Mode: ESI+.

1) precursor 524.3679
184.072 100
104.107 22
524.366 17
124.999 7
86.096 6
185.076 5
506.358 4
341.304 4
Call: lysophosphatidylcholine; LPC 18:0; C26H54NO7P; [M+H]+. tR 438 s.
Peak assignments: m/z 524.366 C26H55NO7P+ (precursor); m/z 184.072 C5H15NO4P+; m/z 124.999 C2H6O4P+; m/z 104.107 C5H14NO+; m/z 86.096 C5H12N+

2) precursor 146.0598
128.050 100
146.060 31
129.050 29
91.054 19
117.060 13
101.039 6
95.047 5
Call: Composition C9H8NO+; not identified further. (p = 1.00). tR 373 s.
Peak assignments: m/z 146.060 C9H8NO+ (precursor); m/z 128.050 C9H6N+ (H2O lost); m/z 101.039 C8H5+ (CH3NO lost); m/z 91.054 C7H7+ (C2HNO lost)

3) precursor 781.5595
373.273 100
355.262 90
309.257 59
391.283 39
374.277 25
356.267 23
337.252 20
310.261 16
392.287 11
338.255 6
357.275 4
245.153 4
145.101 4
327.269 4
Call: Composition C48H77O8+; not identified further. (p = 1.00). tR 348 s.
Peak assignments: m/z 391.283 C24H39O4+; m/z 373.273 C24H37O3+; m/z 357.275 C24H37O2+; m/z 355.262 C24H35O2+; m/z 337.252 C24H33O+; m/z 309.257 C23H33+

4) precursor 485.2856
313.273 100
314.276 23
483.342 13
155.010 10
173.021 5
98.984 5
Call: LPG 16:0, C22H45O9P, [M+H]+ (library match). The spectrum gives chain length, not branching or attachment site. tR 401 s.
Peak assignments: m/z 313.273 C19H37O3+; m/z 173.021 C3H10O6P+; m/z 155.010 C3H8O5P+

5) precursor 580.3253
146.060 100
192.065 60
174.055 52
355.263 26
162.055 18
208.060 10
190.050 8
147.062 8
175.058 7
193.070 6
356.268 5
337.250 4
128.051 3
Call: Unassigned. tR 357 s.

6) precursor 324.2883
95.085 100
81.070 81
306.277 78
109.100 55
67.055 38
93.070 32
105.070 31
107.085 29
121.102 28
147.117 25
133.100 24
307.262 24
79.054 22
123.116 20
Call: Composition C20H38NO2+; not identified further. (p = 1.00). tR 434 s.
Peak assignments: m/z 307.262 C20H35O2+ (NH3 lost); m/z 306.277 C20H36NO+ (H2O lost); m/z 147.117 C11H15+; m/z 133.100 C10H13+; m/z 123.116 C9H15+; m/z 121.102 C9H13+; m/z 109.100 C8H13+; m/z 107.085 C8H11+; m/z 105.070 C8H9+; m/z 95.085 C7H11+; m/z 93.070 C7H9+; m/z 81.070 C6H9+; m/z 79.054 C6H7+; m/z 67.055 C5H7+

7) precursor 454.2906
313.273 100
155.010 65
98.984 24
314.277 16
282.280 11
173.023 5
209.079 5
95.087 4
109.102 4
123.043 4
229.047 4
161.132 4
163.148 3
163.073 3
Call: [M+H]+ of LPE 16:0, C21H44NO7P (rule-based lipid annotation). tR 390 s.
Peak assignments: m/z 313.273 C19H37O3+; m/z 282.280 C18H36NO+; m/z 229.047 C6H14O7P+; m/z 209.079 C11H13O4+; m/z 155.010 C3H8O5P+; m/z 123.043 C7H7O2+; m/z 109.102 C8H13+; m/z 98.984 H4O4P+; m/z 95.087 C7H11+

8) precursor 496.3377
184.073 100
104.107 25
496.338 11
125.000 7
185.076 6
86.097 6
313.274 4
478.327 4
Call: lysophosphatidylcholine; LPC 16:0; C24H50NO7P; [M+H]+. Branching and the place of the chain on the backbone are not determined. tR 400 s.
Peak assignments: m/z 496.338 C24H51NO7P+ (precursor); m/z 313.274 C19H37O3+; m/z 184.073 C5H15NO4P+; m/z 125.000 C2H6O4P+; m/z 104.107 C5H14NO+; m/z 86.097 C5H12N+

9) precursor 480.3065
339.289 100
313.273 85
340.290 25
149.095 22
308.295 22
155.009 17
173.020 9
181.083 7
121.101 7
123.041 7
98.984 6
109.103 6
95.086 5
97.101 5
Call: Lipid: LPE 18:1 (C23H46NO7P, [M+H]+). tR 401 s.
Peak assignments: m/z 339.289 C21H39O3+; m/z 313.273 C19H37O3+; m/z 308.295 C20H38NO+; m/z 173.020 C3H10O6P+; m/z 155.009 C3H8O5P+; m/z 149.095 C10H13O+; m/z 121.101 C9H13+; m/z 98.984 H4O4P+; m/z 97.101 C7H13+; m/z 95.086 C7H11+

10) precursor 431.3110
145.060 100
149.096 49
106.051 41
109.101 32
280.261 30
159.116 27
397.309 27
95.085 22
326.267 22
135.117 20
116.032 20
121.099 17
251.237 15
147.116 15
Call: C22H43N2O6+; most likely C22H42N2O6 as [M+H]+. No structure assigned. Class: Carboxylic acids and derivatives. (p = 0.96). tR 396 s.
Peak assignments: m/z 326.267 C19H36NO3+; m/z 280.261 C18H34NO+; m/z 251.237 C17H31O+; m/z 159.116 C12H15+; m/z 149.096 C10H13O+; m/z 147.116 C11H15+; m/z 145.060 C5H9N2O3+; m/z 135.117 C10H15+; m/z 121.099 C9H13+; m/z 109.101 C8H13+; m/z 106.051 C3H8NO3+; m/z 95.085 C7H11+
Candidates for C22H42N2O6 [M+H]+, with the chance of each: N-3-hydroxy-13-methyl-hexadecanoyl glycyl-serine, CC(C)CCCCCCCCCCCC(O)CC(=O)NCC(=O)NC(CO)C(=O)O (0.30); CCCC(C)CCCCCCCCCC(O)CC(=O)NCC(=O)NC(CO)C(=O)O (0.04); something else (0.66)

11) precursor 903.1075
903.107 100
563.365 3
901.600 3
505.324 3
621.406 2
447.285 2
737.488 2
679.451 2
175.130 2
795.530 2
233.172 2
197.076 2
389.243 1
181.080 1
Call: Not annotated. tR 602 s.

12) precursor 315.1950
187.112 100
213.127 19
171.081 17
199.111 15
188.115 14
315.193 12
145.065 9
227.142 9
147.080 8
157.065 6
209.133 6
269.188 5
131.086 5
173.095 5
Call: [M+H]+ of 1,4a-dimethyl-9-oxo-7-propan-2-yl-3,4,10,10a-tetrahydro-2H-phenanthrene-1-carboxylic acid (C20H26O3); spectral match. CC(C)c1ccc2c(c1)C(=O)CC1C(C)(C(=O)O)CCCC21C. tR 379 s.
Peak assignments: m/z 315.193 C20H27O3+ (precursor); m/z 269.188 C19H25O+ (CH2O2 lost); m/z 227.142 C16H19O+ (C4H8O2 lost); m/z 213.127 C15H17O+; m/z 209.133 C16H17+; m/z 199.111 C14H15O+; m/z 187.112 C13H15O+; m/z 173.095 C12H13O+; m/z 171.081 C12H11O+; m/z 157.065 C11H9O+; m/z 147.080 C10H11O+; m/z 145.065 C10H9O+; m/z 131.086 C10H11+

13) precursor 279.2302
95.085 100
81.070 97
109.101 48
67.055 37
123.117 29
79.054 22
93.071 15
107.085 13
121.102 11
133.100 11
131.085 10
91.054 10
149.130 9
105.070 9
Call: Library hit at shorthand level: FA 18:3 | C18H30O2 | [M+H]+. tR 459 s.
Peak assignments: m/z 133.100 C10H13+; m/z 131.085 C10H11+; m/z 123.117 C9H15+; m/z 121.102 C9H13+; m/z 109.101 C8H13+; m/z 107.085 C8H11+; m/z 105.070 C8H9+; m/z 95.085 C7H11+; m/z 93.071 C7H9+; m/z 91.054 C7H7+; m/z 81.070 C6H9+; m/z 79.054 C6H7+; m/z 67.055 C5H7+

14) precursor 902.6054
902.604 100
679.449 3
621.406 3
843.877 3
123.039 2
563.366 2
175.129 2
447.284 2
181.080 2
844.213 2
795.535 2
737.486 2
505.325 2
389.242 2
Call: No annotation. tR 604 s.

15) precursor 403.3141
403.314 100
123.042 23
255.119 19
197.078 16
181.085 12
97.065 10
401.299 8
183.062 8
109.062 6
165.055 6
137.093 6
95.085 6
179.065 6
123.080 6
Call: Unassigned. tR 486 s.

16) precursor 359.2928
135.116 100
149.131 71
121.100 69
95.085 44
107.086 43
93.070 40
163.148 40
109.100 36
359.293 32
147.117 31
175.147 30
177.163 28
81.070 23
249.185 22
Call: Composition C24H39O2+; not identified further. (p = 1.00). tR 418 s.
Peak assignments: m/z 359.293 C24H39O2+ (precursor); m/z 249.185 C16H25O2+; m/z 177.163 C13H21+; m/z 175.147 C13H19+; m/z 163.148 C12H19+; m/z 149.131 C11H17+; m/z 147.117 C11H15+; m/z 135.116 C10H15+; m/z 121.100 C9H13+; m/z 109.100 C8H13+; m/z 107.086 C8H11+; m/z 95.085 C7H11+; m/z 93.070 C7H9+; m/z 81.070 C6H9+

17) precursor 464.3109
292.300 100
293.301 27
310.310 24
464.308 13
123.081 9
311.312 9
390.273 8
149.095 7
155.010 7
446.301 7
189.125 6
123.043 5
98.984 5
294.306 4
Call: C23H47NO6P+; most likely C23H46NO6P as [M+H]+. No structure assigned. (p = 0.95). tR 410 s.
Peak assignments: m/z 446.301 C23H45NO5P+ (H2O lost); m/z 390.273 C20H41NO4P+ (C3H6O2 lost); m/z 310.310 C20H40NO+; m/z 292.300 C20H38N+; m/z 189.125 C13H17O+; m/z 155.010 C3H8O5P+; m/z 149.095 C10H13O+; m/z 123.081 C8H11O+; m/z 123.043 C7H7O2+; m/z 98.984 H4O4P+
Candidates for C23H46NO6P [M+H]+, with the chance of each: CCCCCC=CCC=CCCCCCCCCNCCOP(=O)(O)OCC(O)CO (in silico) (0.14); something else (0.86)

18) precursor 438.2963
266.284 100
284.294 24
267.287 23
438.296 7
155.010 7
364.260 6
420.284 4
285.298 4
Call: C21H44NO6P, seen as [M+H]+: LPE O-16:1. The chain is known only by its carbons and double bonds. tR 402 s.
Peak assignments: m/z 438.296 C21H45NO6P+ (precursor); m/z 420.284 C21H43NO5P+ (H2O lost); m/z 364.260 C18H39NO4P+ (C3H6O2 lost); m/z 284.294 C18H38NO+; m/z 266.284 C18H36N+; m/z 155.010 C3H8O5P+

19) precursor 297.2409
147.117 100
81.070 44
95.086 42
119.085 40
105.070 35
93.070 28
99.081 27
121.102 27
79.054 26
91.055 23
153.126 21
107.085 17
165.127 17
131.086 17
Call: Composition C18H33O3+; not identified further. (p = 1.00). tR 423 s.
Peak assignments: m/z 165.127 C11H17O+; m/z 153.126 C10H17O+; m/z 147.117 C11H15+; m/z 131.086 C10H11+; m/z 121.102 C9H13+; m/z 119.085 C9H11+; m/z 107.085 C8H11+; m/z 105.070 C8H9+; m/z 99.081 C6H11O+; m/z 95.086 C7H11+; m/z 93.070 C7H9+; m/z 91.055 C7H7+; m/z 81.070 C6H9+; m/z 79.054 C6H7+

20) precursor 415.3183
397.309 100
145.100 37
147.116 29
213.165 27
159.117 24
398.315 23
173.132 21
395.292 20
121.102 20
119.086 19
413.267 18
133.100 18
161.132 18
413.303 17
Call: Putatively trihydroxycholestanoic acid (C27H46O5, [M+H-2H2O]+): CC(CCCC(C)C1CCC2C3C(O)CC4CC(O)CCC4(C)C3CC(O)C12C)C(=O)O. tR 370 s.
Peak assignments: m/z 397.309 C27H41O2+ (H2O lost); m/z 213.165 C16H21+; m/z 173.132 C13H17+; m/z 161.132 C12H17+; m/z 159.117 C12H15+; m/z 147.116 C11H15+; m/z 145.100 C11H13+; m/z 133.100 C10H13+; m/z 121.102 C9H13+; m/z 119.086 C9H11+

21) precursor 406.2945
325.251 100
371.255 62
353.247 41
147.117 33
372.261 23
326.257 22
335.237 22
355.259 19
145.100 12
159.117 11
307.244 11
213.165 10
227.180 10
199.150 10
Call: C24H40NO4+; most likely C24H36O4 as [M+NH4]+. No structure assigned. (p = 0.95). tR 351 s.
Peak assignments: m/z 371.255 C24H35O3+ (H2O + NH3 lost); m/z 353.247 C24H33O2+ (2 H2O + NH3 lost); m/z 335.237 C24H31O+ (H9NO3 lost); m/z 325.251 C23H33O+ (CH7NO3 lost); m/z 307.244 C23H31+ (CH9NO4 lost); m/z 227.180 C17H23+; m/z 213.165 C16H21+; m/z 199.150 C15H19+; m/z 159.117 C12H15+; m/z 147.117 C11H15+; m/z 145.100 C11H13+
Candidates for C24H36O4 [M+NH4]+, with the chance of each: 3,12-Diketocholanic acid, CC(CCC(=O)O)C1CCC2C3CCC4CC(=O)CCC4(C)C3CC(=O)C12C (0.45); 3,7-Diketocholanic acid, CC(CCC(=O)O)C1CCC2C3C(=O)CC4CC(=O)CCC4(C)C3CCC12C (0.07); something else (0.48)

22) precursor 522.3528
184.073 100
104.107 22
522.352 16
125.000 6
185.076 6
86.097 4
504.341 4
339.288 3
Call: LPC 18:1, C26H52NO7P, [M+H]+; lysophosphatidylcholine by its class-specific fragments. tR 407 s.
Peak assignments: m/z 522.352 C26H53NO7P+ (precursor); m/z 504.341 C26H51NO6P+ (H2O lost); m/z 184.073 C5H15NO4P+; m/z 125.000 C2H6O4P+; m/z 104.107 C5H14NO+; m/z 86.097 C5H12N+

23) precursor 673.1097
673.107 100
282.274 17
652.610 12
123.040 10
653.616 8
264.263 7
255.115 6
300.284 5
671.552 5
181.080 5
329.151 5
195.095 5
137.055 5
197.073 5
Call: Unassigned. tR 602 s.

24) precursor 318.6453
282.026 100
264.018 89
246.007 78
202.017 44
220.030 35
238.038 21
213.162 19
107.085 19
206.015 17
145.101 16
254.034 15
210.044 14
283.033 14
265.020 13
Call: No confident match or formula. tR 355 s.

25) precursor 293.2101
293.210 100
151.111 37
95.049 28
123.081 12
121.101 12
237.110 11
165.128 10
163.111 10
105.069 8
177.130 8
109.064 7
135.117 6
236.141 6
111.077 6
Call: Composition C18H29O3+; not identified further. (p = 0.95). tR 378 s.
Peak assignments: m/z 293.210 C18H29O3+ (precursor); m/z 165.128 C11H17O+; m/z 163.111 C11H15O+; m/z 151.111 C10H15O+; m/z 135.117 C10H15+; m/z 123.081 C8H11O+; m/z 121.101 C9H13+; m/z 109.064 C7H9O+; m/z 105.069 C8H9+; m/z 95.049 C6H7O+

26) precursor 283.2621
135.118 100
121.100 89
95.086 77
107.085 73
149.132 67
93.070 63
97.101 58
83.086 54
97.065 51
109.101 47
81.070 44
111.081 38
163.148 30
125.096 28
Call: C18H35O2+; most likely C18H34O2 as [M+H]+. No structure assigned. Class: Fatty Acyls. (p = 0.85). tR 431 s.
Peak assignments: m/z 149.132 C11H17+; m/z 135.118 C10H15+; m/z 125.096 C8H13O+; m/z 121.100 C9H13+; m/z 111.081 C7H11O+; m/z 109.101 C8H13+; m/z 107.085 C8H11+; m/z 97.101 C7H13+; m/z 97.065 C6H9O+; m/z 95.086 C7H11+; m/z 93.070 C7H9+; m/z 83.086 C6H11+; m/z 81.070 C6H9+

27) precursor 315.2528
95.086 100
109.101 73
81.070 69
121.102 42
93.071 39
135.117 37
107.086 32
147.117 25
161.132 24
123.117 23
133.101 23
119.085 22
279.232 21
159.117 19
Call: C18H35O4+; most likely C18H34O4 as [M+H]+. No structure assigned. (p = 0.87). tR 342 s.
Peak assignments: m/z 279.232 C18H31O2+ (2 H2O lost); m/z 161.132 C12H17+; m/z 159.117 C12H15+; m/z 147.117 C11H15+; m/z 135.117 C10H15+; m/z 133.101 C10H13+; m/z 123.117 C9H15+; m/z 121.102 C9H13+; m/z 119.085 C9H11+; m/z 109.101 C8H13+; m/z 107.086 C8H11+; m/z 95.086 C7H11+; m/z 93.071 C7H9+; m/z 81.070 C6H9+
Candidates for C18H34O4 [M+H]+, with the chance of each: 18-hydroxy-(9,10)-epoxy-octadecanoate, O=C(O)CCCCCCCC1OC1CCCCCCCCO (0.11); something else (0.89)

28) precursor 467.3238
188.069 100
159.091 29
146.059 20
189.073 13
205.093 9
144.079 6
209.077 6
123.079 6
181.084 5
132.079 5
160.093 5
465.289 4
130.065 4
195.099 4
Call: Level 3: C29H42N2O3 | [M+H]+ | FA 18:2 amide of tryptophan or isomer. tR 469 s.
Peak assignments: m/z 188.069 C11H10NO2+; m/z 159.091 C10H11N2+; m/z 146.059 C9H8NO+; m/z 132.079 C9H10N+; m/z 130.065 C9H8N+

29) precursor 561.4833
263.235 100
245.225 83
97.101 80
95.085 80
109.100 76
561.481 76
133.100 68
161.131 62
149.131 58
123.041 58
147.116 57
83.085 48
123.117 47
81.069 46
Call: Composition C36H65O4+; not identified further. Class: Fatty Acyls. (p = 1.00). tR 483 s.
Peak assignments: m/z 263.235 C18H31O+; m/z 245.225 C18H29+; m/z 161.131 C12H17+; m/z 149.131 C11H17+; m/z 147.116 C11H15+; m/z 133.100 C10H13+; m/z 123.117 C9H15+; m/z 109.100 C8H13+; m/z 97.101 C7H13+; m/z 95.085 C7H11+; m/z 83.085 C6H11+; m/z 81.069 C6H9+

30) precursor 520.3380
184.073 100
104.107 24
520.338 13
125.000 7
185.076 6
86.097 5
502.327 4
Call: LPC 18:2, C26H50NO7P, [M+H]+; lysophosphatidylcholine by its class-specific fragments. tR 387 s.
Peak assignments: m/z 520.338 C26H51NO7P+ (precursor); m/z 502.327 C26H49NO6P+ (H2O lost); m/z 184.073 C5H15NO4P+; m/z 125.000 C2H6O4P+; m/z 104.107 C5H14NO+; m/z 86.097 C5H12N+

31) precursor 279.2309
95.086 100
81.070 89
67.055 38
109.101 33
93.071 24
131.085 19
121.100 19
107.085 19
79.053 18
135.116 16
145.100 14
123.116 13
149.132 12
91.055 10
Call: Composition C18H31O2+; not identified further. (p = 1.00). tR 397 s.
Peak assignments: m/z 149.132 C11H17+; m/z 145.100 C11H13+; m/z 135.116 C10H15+; m/z 131.085 C10H11+; m/z 123.116 C9H15+; m/z 121.100 C9H13+; m/z 109.101 C8H13+; m/z 107.085 C8H11+; m/z 95.086 C7H11+; m/z 93.071 C7H9+; m/z 91.055 C7H7+; m/z 81.070 C6H9+; m/z 79.053 C6H7+; m/z 67.055 C5H7+

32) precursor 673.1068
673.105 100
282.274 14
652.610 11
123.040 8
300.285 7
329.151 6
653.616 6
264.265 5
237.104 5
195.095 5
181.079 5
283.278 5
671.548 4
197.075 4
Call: Unassigned. tR 603 s.

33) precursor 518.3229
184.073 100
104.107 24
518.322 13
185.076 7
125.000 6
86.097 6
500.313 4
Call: Fragments are those of a lysophosphatidylcholine. Mass fits LPC 18:3, C26H48NO7P, as [M+H]+. tR 368 s.
Peak assignments: m/z 518.322 C26H49NO7P+ (precursor); m/z 500.313 C26H47NO6P+ (H2O lost); m/z 184.073 C5H15NO4P+; m/z 125.000 C2H6O4P+; m/z 104.107 C5H14NO+; m/z 86.097 C5H12N+

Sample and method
Sample origin: Mus musculus
Instrument: maXis
Preparation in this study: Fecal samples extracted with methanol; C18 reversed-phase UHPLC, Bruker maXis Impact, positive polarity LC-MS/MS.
Material: feces
Method: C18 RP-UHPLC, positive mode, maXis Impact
Extract: methanol
Title: SEED Mouse Fecal
Repository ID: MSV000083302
